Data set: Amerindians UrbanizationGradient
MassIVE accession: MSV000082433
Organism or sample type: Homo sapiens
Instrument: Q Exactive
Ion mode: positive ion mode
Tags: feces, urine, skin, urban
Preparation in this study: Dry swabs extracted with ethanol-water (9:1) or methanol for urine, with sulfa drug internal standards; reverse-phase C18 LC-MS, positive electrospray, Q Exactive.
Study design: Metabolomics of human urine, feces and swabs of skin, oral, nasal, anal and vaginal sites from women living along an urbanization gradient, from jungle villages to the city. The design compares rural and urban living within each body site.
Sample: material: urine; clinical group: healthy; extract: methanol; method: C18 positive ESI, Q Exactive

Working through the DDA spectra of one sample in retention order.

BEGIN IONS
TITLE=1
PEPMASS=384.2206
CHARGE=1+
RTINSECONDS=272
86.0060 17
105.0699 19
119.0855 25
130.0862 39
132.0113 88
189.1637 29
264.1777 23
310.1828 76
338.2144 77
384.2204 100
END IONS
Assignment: Fragment formulas: 338.2144 C19H32NO2S+, 310.1828 C17H28NO2S+, 189.1637 C14H21+, 132.0113 C4H6NO2S+, 130.0862 C6H12NO2+, 119.0855 C9H11+. Likely formula C20H33NO4S ([M+H]+, ion C20H34NO4S+).

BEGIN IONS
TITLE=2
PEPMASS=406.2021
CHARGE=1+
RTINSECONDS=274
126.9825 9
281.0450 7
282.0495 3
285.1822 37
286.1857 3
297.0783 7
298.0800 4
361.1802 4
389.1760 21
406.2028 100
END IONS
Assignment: Likely formula C20H33NO4S ([M+Na]+, ion C20H33NNaO4S+). This ion alone may not settle the call.

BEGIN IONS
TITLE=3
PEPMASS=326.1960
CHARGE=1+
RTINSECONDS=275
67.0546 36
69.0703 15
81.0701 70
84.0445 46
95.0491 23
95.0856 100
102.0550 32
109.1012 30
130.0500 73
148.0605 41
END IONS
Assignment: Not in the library, but it fragments like FA 16:3 amide of glutamic acid offset by -54.0470 = -C4H6. That gives C17H27NO5 ([M+H]+). The formula is firmer than the structure.

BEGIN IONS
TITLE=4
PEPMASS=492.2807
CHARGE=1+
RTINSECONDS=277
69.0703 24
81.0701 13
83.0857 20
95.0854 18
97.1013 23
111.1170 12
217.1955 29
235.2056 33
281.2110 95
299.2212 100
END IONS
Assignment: Likely formula C23H38O10 ([M+NH4]+, ion C23H42NO10+).

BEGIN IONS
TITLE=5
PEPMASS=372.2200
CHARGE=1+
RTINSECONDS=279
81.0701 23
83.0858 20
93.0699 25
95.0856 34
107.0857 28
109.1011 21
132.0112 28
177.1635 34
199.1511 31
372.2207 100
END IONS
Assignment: Fragments: 199.1511 C12H23S+, 177.1635 C13H21+, 132.0112 C4H6NO2S+, 107.0857 C8H11+, 95.0856 C7H11+, 93.0699 C7H9+. Tentative composition C19H34NO4S+.

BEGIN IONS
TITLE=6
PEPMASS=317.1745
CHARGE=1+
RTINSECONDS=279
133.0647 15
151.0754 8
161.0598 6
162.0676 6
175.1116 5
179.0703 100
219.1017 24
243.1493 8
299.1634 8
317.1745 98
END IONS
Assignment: Composition C19H25O4+; not identified further.

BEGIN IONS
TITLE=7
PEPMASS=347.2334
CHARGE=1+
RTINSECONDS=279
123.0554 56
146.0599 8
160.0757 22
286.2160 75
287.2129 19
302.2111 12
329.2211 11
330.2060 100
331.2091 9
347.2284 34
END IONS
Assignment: Composition C20H31N2O3+; not identified further.

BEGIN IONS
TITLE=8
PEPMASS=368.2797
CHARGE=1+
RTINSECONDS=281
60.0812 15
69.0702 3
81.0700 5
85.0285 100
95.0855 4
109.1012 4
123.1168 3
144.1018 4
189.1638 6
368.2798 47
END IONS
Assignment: Lipid: CAR 14:2 (C21H37NO4, [M+H]+).

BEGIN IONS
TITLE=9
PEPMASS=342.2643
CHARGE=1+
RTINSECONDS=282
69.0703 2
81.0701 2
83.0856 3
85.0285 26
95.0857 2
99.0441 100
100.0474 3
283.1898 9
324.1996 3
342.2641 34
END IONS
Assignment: Peaks explained: 99.0441 C5H7O2+, 85.0285 C4H5O2+. Composition C19H36NO4+; not identified further.

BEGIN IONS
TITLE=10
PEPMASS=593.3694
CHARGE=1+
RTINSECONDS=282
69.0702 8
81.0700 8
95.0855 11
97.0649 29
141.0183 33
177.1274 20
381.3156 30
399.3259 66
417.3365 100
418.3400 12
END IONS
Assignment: Likely formula C33H52O9 ([M+H]+, ion C33H53O9+). Class: Steroids and steroid derivatives.

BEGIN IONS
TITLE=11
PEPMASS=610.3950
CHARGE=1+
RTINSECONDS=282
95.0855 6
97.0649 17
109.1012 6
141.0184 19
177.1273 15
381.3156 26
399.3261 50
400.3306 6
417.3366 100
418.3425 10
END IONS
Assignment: Likely formula C33H52O9 ([M+NH4]+, ion C33H56NO9+). Class: Steroids and steroid derivatives.

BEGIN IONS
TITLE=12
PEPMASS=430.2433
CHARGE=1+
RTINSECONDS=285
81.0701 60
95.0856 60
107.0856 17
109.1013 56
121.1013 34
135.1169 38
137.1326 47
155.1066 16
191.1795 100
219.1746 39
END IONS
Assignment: Likely formula C21H32O8 ([M+NH4]+, ion C21H36NO8+).

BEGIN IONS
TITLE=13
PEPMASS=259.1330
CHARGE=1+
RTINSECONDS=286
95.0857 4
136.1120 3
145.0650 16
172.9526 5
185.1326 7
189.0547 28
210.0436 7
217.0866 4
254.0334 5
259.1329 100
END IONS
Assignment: Composition C16H19O3+; not identified further.

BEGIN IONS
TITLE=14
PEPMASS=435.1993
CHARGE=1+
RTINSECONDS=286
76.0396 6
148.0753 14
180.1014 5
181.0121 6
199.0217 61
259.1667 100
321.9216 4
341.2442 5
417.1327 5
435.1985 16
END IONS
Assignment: Fragment formulas: 259.1667 C15H24NaO2+, 199.0217 C6H8NaO6+. Likely formula C21H32O8 ([M+Na]+, ion C21H32NaO8+).

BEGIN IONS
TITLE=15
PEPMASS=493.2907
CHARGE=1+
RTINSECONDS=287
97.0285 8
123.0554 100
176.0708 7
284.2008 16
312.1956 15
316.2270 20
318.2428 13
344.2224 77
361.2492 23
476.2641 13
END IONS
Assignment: Composition C26H41N2O7+; not identified further.

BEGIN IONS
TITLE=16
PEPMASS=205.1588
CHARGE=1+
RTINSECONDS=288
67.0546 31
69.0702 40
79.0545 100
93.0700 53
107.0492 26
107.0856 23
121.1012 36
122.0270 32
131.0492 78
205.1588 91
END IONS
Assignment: Assigned ions: 93.0700 C7H9+, 79.0545 C6H7+. Composition C14H21O+; not identified further.

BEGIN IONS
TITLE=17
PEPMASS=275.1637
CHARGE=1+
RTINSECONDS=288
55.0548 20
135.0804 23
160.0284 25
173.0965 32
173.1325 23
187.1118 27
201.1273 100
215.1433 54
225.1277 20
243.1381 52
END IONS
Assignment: Composition C17H23O3+; not identified further.

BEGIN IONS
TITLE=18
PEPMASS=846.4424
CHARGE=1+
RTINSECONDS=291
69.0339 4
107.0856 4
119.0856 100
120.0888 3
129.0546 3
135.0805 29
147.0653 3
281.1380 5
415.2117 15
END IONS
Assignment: Not annotated.

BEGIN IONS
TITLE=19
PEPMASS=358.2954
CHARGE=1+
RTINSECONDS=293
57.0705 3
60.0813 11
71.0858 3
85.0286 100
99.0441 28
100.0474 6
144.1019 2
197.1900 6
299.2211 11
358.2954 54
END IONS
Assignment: Fragments are those of a acylcarnitine. Mass fits CAR 13:0, C20H39NO4, as [M+H]+.

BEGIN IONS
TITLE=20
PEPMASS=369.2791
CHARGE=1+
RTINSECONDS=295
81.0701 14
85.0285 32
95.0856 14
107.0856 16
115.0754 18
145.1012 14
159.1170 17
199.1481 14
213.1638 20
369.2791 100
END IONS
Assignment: Composition C25H37O2+; not identified further.
